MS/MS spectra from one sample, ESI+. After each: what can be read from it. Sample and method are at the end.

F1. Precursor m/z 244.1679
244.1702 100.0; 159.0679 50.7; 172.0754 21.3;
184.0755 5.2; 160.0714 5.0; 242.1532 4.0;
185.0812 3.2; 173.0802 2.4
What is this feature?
C16H21NO, seen as [M+H]+; assigned to HHQ, CCCCCCCc1cc(=O)c2ccccc2[nH]1. Class: Quinolines and derivatives. Elutes at 3.7 min.
Candidates for C16H21NO [M+H]+, with the chance of each: HHQ, CCCCCCCc1cc(=O)c2ccccc2[nH]1 98%; none of these 2%
Annotated peaks: 244.1702 precursor; 172.0754 C11H10NO+ from *CCc1cc(=O)c2ccccc2[nH]1

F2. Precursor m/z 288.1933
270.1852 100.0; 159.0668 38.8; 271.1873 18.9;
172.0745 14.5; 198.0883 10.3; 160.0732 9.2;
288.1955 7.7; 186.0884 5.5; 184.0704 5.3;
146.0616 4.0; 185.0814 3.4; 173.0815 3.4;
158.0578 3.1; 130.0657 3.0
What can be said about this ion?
Composition C18H26NO2+; not identified further. Elutes at 3.7 min.
Annotated peaks: 288.1955 precursor; 270.1852 C18H24NO+; 172.0745 C11H10NO+; 146.0616 C9H8NO+

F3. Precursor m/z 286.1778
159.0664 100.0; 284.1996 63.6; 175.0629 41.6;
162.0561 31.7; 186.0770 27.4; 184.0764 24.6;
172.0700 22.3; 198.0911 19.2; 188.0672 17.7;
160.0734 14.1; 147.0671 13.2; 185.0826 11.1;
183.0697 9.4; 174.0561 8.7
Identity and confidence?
Ion C18H24NO2+, likely [M+H]+ of C18H23NO2; structure open. Elutes at 4.4 min.
Candidates for C18H23NO2 [M+H]+, with the chance of each: 1-hydroxy-2-[(E)-non-2-enyl]quinolin-4-one, CCCCCCC=CCc1cc(=O)c2ccccc2n1O 49%; CCCCCC=CCc1c(C)c(O)c2ccccc2[n+]1[O-] 19%; none of these 32%
Annotated peaks: 198.0911 C13H12NO+; 184.0764 C12H10NO+; 174.0561 C10H8NO2+; 162.0561 C9H8NO2+

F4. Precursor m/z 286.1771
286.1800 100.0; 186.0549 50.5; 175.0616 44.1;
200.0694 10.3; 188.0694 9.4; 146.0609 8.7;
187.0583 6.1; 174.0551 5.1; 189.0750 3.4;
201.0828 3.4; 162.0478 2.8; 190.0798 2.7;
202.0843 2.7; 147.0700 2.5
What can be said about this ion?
Ion C18H24NO2+, likely [M+H]+ of C18H23NO2; structure open. Class: Quinolines and derivatives. Elutes at 4.9 min.
Candidates for C18H23NO2 [M+H]+, with the chance of each: 1-hydroxy-2-(non-1-en-1-yl)quinolin-4-one, CCCCCCCC=Cc1cc(=O)c2ccccc2n1O 31%; CCCCCCCC=Cc1[nH]c2ccccc2c(=O)c1O (in silico) 12%; none of these 57%
Annotated peaks: 286.1800 precursor; 202.0843 C12H12NO2+; 200.0694 C12H10NO2+; 188.0694 C11H10NO2+; 186.0549 C11H8NO2+; 174.0551 C10H8NO2+; 146.0609 C9H8NO+

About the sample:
Organism or sample type: Pseudomonas aeruginosa
Mass spectrometer: microTOF LC
Study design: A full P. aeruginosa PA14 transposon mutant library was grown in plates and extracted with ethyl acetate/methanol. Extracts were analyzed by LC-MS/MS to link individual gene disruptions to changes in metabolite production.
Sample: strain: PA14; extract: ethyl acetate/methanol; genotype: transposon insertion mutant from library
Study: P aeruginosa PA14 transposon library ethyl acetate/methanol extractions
Keywords: proteomics
